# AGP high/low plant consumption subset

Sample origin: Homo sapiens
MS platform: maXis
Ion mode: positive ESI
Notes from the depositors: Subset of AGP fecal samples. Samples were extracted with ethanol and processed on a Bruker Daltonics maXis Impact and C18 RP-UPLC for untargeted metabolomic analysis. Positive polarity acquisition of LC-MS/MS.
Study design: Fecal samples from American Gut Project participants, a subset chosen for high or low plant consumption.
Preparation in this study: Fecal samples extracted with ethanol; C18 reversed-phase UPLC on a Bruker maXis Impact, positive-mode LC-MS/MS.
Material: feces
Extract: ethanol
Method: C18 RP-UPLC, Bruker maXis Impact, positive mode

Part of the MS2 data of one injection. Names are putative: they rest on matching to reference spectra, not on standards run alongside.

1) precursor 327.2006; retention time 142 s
87.043	2
89.059	100	C4H9O2+
90.061	4
107.069	4
133.085	100	C6H13O3+ loss of C8H18O5
134.089	6
177.111	31	C8H17O4+ loss of C6H14O4
178.115	3
195.122	2
221.139	4
239.148	6	C10H23O6+ loss of C4H8O2
283.174	5	C12H27O7+ loss of C2H4O
327.201	36	precursor
Call: Composition C14H31O8+; not identified further. Possibly formed in the source.

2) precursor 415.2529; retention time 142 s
87.043	5	C4H7O2+
89.058	98	C4H9O2+
90.063	3
107.069	4	C4H11O3+
131.069	4	C6H11O3+
133.085	100	C6H13O3+
134.089	4
177.111	31	C8H17O4+
178.119	3
221.135	6
283.184	3
327.203	3
367.153	2
371.226	3
415.252	17	precursor
Call: Likely formula C18H38O10 ([M+H]+, ion C18H39O10+).
Candidates for C18H38O10 [M+H]+, with the chance of each: Nonaethylene glycol, OCCOCCOCCOCCOCCOCCOCCOCCOCCO (30%); not listed (70%)

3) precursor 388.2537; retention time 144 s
87.042	3
89.059	79	C4H9O2+
90.062	4
91.075	2
103.038	2
107.069	2
131.070	3
133.085	97	C6H13O3+
134.088	6
177.112	51	C8H17O4+
178.114	5
221.138	10
222.141	2
239.148	4	C10H23O6+ loss of C6H15NO3
265.163	4
283.173	8	C12H27O7+ loss of C4H11NO2
327.201	10	C14H31O8+ loss of C2H7NO
371.227	100	C16H35O9+ loss of NH3
372.231	20
388.253	3	precursor
Call: Octaethylene glycol, OCCOCCOCCOCCOCCOCCOCCOCCO or a close isomer (C16H34O9, [M+NH4]+). Class: Organooxygen compounds.
Candidates for C16H34O9 [M+NH4]+, with the chance of each: Octaethylene glycol, OCCOCCOCCOCCOCCOCCOCCOCCO (45%); not listed (55%)

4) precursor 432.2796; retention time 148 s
87.043	5	C4H7O2+
89.059	80	C4H9O2+
90.062	3
107.070	2
131.070	3
133.085	100	C6H13O3+
134.090	6
175.095	3
177.111	52	C8H17O4+
178.115	4
221.137	16	C10H21O5+
227.104	6
239.148	3
265.163	5
283.175	4
309.190	2
327.200	8	C14H31O8+ loss of C4H11NO2
371.226	8	C16H35O9+ loss of C2H7NO
415.253	96	C18H39O10+ loss of NH3
416.257	16
417.259	3
432.279	8	precursor
Call: Nonaethylene glycol, OCCOCCOCCOCCOCCOCCOCCOCCOCCO or a close isomer (C18H38O10, [M+NH4]+).
Candidates for C18H38O10 [M+NH4]+, with the chance of each: Nonaethylene glycol, OCCOCCOCCOCCOCCOCCOCCOCCOCCO (43%); not listed (57%)

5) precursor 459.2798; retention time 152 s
87.043	6	C4H7O2+
89.059	91	C4H9O2+ (*CCOCCO)
90.062	3
107.070	3	C4H11O3+ (*OCCOCCO)
131.070	4	C6H11O3+
133.085	100	C6H13O3+ (*CCOCCOCCO)
134.089	6
175.096	3	C8H15O4+
177.112	43	C8H17O4+ (*CCOCCOCCOCCO)
178.116	3
221.138	8
239.149	2
265.165	2
283.174	2	C12H27O7+ (*OCCOCCOCCOCCOCCOCCO)
327.201	2	C14H31O8+ (*OCCOCCOCCOCCOCCOCCOCCO)
371.227	2	C16H35O9+ (*OCCOCCOCCOCCOCCOCCOCCOCCO)
415.254	3
459.280	13	precursor
Call: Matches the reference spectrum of decaethylene glycol. Formula C20H42O11, ion [M+H]+, structure OCCOCCOCCOCCOCCOCCOCCOCCOCCOCCO.

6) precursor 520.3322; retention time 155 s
87.043	12	C4H7O2+
89.058	86	C4H9O2+
90.061	3
103.037	17
107.070	4
131.070	7	C6H11O3+
133.085	100	C6H13O3+
134.090	4
135.093	2
147.061	3
175.096	6	C8H15O4+
177.112	54	C8H17O4+
178.116	3
191.087	3
221.138	15	C10H21O5+
235.114	2
239.147	4
265.163	7
283.174	6
309.194	4
327.200	4
371.224	4
415.245	5
459.278	7
503.305	82	C22H47O12+ loss of NH3
504.310	12
505.310	4
520.332	26
Call: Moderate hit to undecaethylene glycol, C(COCCOCCOCCOCCOCCOCCOCCO)OCCOCCOCCO; C22H46O12 as [M+NH4]+. The formula is firmer than the structure.

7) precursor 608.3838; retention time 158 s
87.043	13	C4H7O2+
89.059	82	C4H9O2+
103.038	13
131.070	9
133.085	100	C6H13O3+
134.089	4
175.097	8
177.111	56	C8H17O4+
178.115	4
191.091	2
219.122	4	C10H19O5+
221.138	20	C10H21O5+
235.116	3
265.165	10
283.174	5
309.188	7
327.202	5
353.217	4
371.226	4
397.243	3
415.253	3
459.277	4
503.305	3
547.333	7
591.357	98
592.361	19
593.363	6
608.384	63	precursor
Call: Formula C26H54O14, ion [M+NH4]+. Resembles HO-PEG13-OH (OCCOCCOCCOCCOCCOCCOCCOCCOCCOCCOCCOCCOCCO) but not peak for peak; possibly an isomer.

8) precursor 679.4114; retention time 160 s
87.043	15	C4H7O2+
89.059	88	C4H9O2+
90.062	3
107.070	4
117.090	3
131.069	12	C6H11O3+
133.085	100	C6H13O3+
134.088	5
175.096	9	C8H15O4+
177.112	54	C8H17O4+
178.116	5
219.122	2
221.138	15	C10H21O5+
239.149	2
265.163	6	C12H25O6+
283.178	3
309.189	5	C14H29O7+
327.200	3
353.215	6	C16H33O8+
371.225	2
635.386	3
679.411	17	precursor
Call: Composition C30H63O16+; not identified further.

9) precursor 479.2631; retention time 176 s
89.058	50	C4H9O2+
99.044	49	C5H7O2+
102.067	14
119.084	17	C9H11+
133.086	86	C6H13O3+
147.114	14
157.100	25	C12H13+
159.118	15
177.111	36	C8H17O4+
183.119	17
197.133	21
225.128	18
247.168	44	C16H23O2+
248.170	15
265.176	18
347.180	14
379.226	18	C25H31O3+ loss of CH8O5
397.239	14
401.231	19	C24H33O5+ loss of C2H6O3
407.224	34
419.242	16	C24H35O6+ loss of C2H4O2
425.230	73	C26H33O5+ loss of 3 H2O
443.238	16	C26H35O6+ loss of 2 H2O
461.248	100	C26H37O7+ loss of H2O
462.255	22
476.253	32
477.254	19
479.259	81
Call: Composition C26H39O8+; not identified further.
Candidates for C26H38O8 [M+H]+, with the chance of each: C=C1CC2C(C)(CCC(=O)O)C(C(C)(C)O)CCC2(C)C2C(=O)OC(C)(C(=O)OC)C(=O)C12C (15%); not listed (85%)

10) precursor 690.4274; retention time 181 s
89.059	25	C4H9O2+
97.101	5	C7H13+
103.040	3
131.070	4
133.084	18	C6H13O3+
144.077	4
146.092	4
166.091	6
177.114	9
197.114	5
215.127	100	C11H19O4+
216.132	10
221.136	4	C10H21O5+
232.136	3
241.149	3
259.153	12	C13H23O5+
303.183	8
304.185	3
347.204	5	C17H31O7+
435.256	3
479.295	4
567.334	3
655.392	20
656.394	5
657.400	4
673.402	15
674.398	4
690.423	36	precursor
Call: Likely formula C31H60O15 ([M+NH4]+, ion C31H64NO15+).
Candidates for C31H60O15 [M+NH4]+, with the chance of each: O=C(O)CCCCCCCC(=O)OCCOCCOCCOCCOCCOCCOCCOCCOCCOCCOCCO (in silico) (19%); not listed (81%)

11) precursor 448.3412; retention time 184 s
89.058	4
121.074	3
128.070	10	C6H10NO2+
133.085	4
156.100	2
161.132	7	C12H17+
215.131	3
273.220	2
428.315	14
429.316	6
430.331	100	C27H44NO3+ loss of H2O
431.335	25
432.333	3
446.320	5
448.340	13	precursor
Call: Composition C27H46NO4+; not identified further.

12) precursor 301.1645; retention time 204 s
79.054	35	C6H7+
81.069	17	C6H9+
83.047	9
84.078	9
91.052	5
93.069	62	C7H9+
99.042	6
100.080	6
115.051	7
119.087	9
121.100	100	C9H13+ loss of C6H12O6
128.069	8
133.097	9
135.115	7	C10H15+ loss of C5H10O6
141.067	14
146.063	6
147.114	5
152.066	5
161.131	12	C12H17+ loss of C3H8O6
179.148	6
208.135	7
215.073	8
238.181	7
239.165	8
241.178	7
242.205	6
244.880	5
299.182	9
Call: Composition C15H25O6+; not identified further.

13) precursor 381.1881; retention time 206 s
79.053	2	C6H7+
105.068	1
107.085	1
109.101	1
119.085	2	C9H11+
121.101	6	C9H13+
133.101	1
143.105	1
161.132	5	C12H17+
162.139	1
179.142	2	C12H19O+
237.150	2
239.162	1
261.147	4	C16H21O3+ loss of C2H9NaO4
319.151	3
320.154	1
321.167	30
322.171	6
323.145	5
323.180	1	C16H28NaO5+ loss of C2H2O2
364.193	1
379.174	4
379.246	1
379.296	1
381.188	100	precursor
Call: Likely formula C18H30O7 ([M+Na]+, ion C18H30NaO7+).
Candidates for C18H30O7 [M+Na]+, with the chance of each: 2-[6-(2,4-diacetyloxybutyl)-3-methyloxan-2-yl]ethyl acetate, CC(=O)OCCC(CC1CCC(C)C(CCOC(C)=O)O1)OC(C)=O (16%); not listed (84%)

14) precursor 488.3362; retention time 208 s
89.061	2
95.085	5	C7H11+
105.068	3
119.084	5	C9H11+
121.064	9	C8H9O+
133.102	3
136.117	2
146.098	3
157.099	3	C12H13+
159.117	3
161.133	15
173.132	3
178.121	3	C11H16NO+
187.153	2
213.163	3	C16H21+
271.205	20	C19H27O+
272.208	6
381.275	8	C26H37O2+ loss of C3H9NO3
410.306	12
411.301	4
413.266	3	C26H37O4+ loss of C3H9NO
428.315	49	C27H42NO3+ loss of C2H4O2
429.318	8
430.326	5
470.325	7	C29H44NO4+ loss of H2O
485.323	2
486.338	2
488.337	100	precursor
Call: Likely formula C29H45NO5 ([M+H]+, ion C29H46NO5+).

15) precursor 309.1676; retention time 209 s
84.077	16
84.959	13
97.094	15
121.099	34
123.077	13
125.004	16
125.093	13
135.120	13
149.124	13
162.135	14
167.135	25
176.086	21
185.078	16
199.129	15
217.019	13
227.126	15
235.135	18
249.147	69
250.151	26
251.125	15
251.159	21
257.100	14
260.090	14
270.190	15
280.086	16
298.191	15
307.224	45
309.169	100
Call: No confident match or formula.

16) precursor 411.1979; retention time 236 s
79.053	3	C6H7+
81.070	2	C6H9+
91.052	2
93.068	7	C7H9+
95.048	2
95.084	1
97.066	1
105.068	1
107.084	8	C8H11+
109.098	2
119.084	6	C9H11+
121.104	1
149.131	22	C11H17+
150.135	4
167.143	2
171.139	4
190.167	1
291.154	5	C15H24NaO4+ loss of C4H8O4
295.216	1
307.146	1
329.195	1	C17H29O6+ loss of C2H3NaO2
349.204	3
350.196	2
351.175	26	C17H28NaO6+ loss of C2H4O2
352.183	5
405.165	3
409.217	16
411.199	100	precursor
Call: Likely formula C19H32O8 ([M+Na]+, ion C19H32NaO8+).

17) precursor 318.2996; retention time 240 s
81.067	1
82.064	1	C5H8N+
88.075	8	C4H10NO+
89.059	1
89.071	1
97.099	1
102.093	2
109.066	1
109.099	2
127.115	1
132.101	1	C6H14NO2+ loss of C12H26O
133.083	1
160.081	1
163.143	2
165.089	1
168.174	1	C11H22N+ loss of C7H18O3
173.099	1
179.183	2
196.171	2
197.151	2
197.185	2
212.236	2	C14H30N+ loss of C4H10O3
256.263	25	C16H34NO+ loss of C2H6O2
257.268	3
283.242	1
300.289	3	C18H38NO2+ loss of H2O
316.234	1
318.300	100	precursor
Call: Composition C18H40NO3+; not identified further.

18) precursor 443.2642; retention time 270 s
79.052	6
81.069	6	C6H9+
89.059	24	C4H9O2+
91.055	11
93.069	14	C7H9+
95.083	16
105.070	14	C8H9+
107.083	9
109.101	8	C8H13+
119.085	31	C9H11+
121.101	13	C9H13+
133.086	15
133.100	21	C10H13+
135.116	12	C10H15+
147.116	29	C11H15+
148.121	7
149.131	7	C11H17+
161.132	11	C12H17+
175.147	5	C13H19+
177.113	6
203.179	100	C15H23+
204.181	22
243.211	5
261.219	7	C18H29O+ loss of C5H10O7
263.199	14	C17H27O2+ loss of C6H12O6
323.224	9
402.762	10
441.275	7
Call: Likely formula C23H38O8 ([M+H]+, ion C23H39O8+).

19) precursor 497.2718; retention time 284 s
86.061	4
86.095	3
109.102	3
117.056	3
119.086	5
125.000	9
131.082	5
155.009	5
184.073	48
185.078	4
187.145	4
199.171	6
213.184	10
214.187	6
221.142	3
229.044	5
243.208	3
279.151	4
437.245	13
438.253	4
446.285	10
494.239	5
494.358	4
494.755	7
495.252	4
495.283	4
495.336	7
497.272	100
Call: Unknown.

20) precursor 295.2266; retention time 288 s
79.053	14
81.069	20	C6H9+
91.053	11	C7H7+
93.070	19	C7H9+
95.085	16	C7H11+
99.080	36	C6H11O+ loss of C12H20O2
105.070	14	C8H9+ loss of C10H22O3
107.046	6
107.084	22	C8H11+ loss of C10H20O3
109.101	8	C8H13+ loss of C10H18O3
117.068	7
119.085	9	C9H11+ loss of C9H20O3
121.102	22
135.116	30	C10H15+ loss of C8H16O3
141.090	6	C8H13O2+ loss of C10H18O
149.132	16	C11H17+ loss of C7H14O3
151.112	13	C10H15O+ loss of C8H16O2
153.128	8
161.133	9
167.108	7
177.126	8	C12H17O+ loss of C6H14O2
179.142	100	C12H19O+ loss of C6H12O2
180.143	16
195.141	7
237.109	7
238.115	5
277.216	75	C18H29O2+ loss of H2O
278.216	12
Call: Tentative: FA 18:3;O (C18H30O3, [M+H]+). The places of the oxygens and of any double bond are not determined.

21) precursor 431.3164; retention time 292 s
82.065	4
83.086	4	C6H11+
85.064	9	C5H9O+
95.086	11	C7H11+
107.085	6	C8H11+
109.101	11	C8H13+
133.098	10
142.079	4
143.107	6
145.102	6
147.115	11	C11H15+
149.129	4
157.101	26	C12H13+
159.117	17
161.135	5
169.099	7
171.116	5	C13H15+
175.110	5
185.132	6	C14H17+
225.163	5	C17H21+
253.196	36
271.205	100	C19H27O+ loss of C8H16O3
272.211	16
355.262	11	C24H35O2+ loss of C3H8O2
413.304	60	C27H41O3+ loss of H2O
414.310	15	C27H42O3+•
429.279	11
431.316	43	precursor
Call: Likely formula C27H42O4 ([M+H]+, ion C27H43O4+).

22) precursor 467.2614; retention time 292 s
84.080	1
89.059	1	C4H9O2+
93.069	1	C7H9+
95.085	1	C7H11+
109.099	1
121.102	1
135.115	2	C10H15+
155.013	1
199.168	2	C12H23O2+
205.196	1
231.214	1
287.199	1
327.290	1
347.217	3	C19H32NaO4+ loss of C4H8O4
348.223	1
353.153	1	C16H26NaO7+ loss of C7H14O
405.257	1	C22H38NaO5+ loss of CH2O3
407.239	12
408.244	3
447.355	1
464.279	1
465.280	5
465.332	1
467.261	100	precursor
Call: Likely formula C23H40O8 ([M+Na]+, ion C23H40NaO8+).
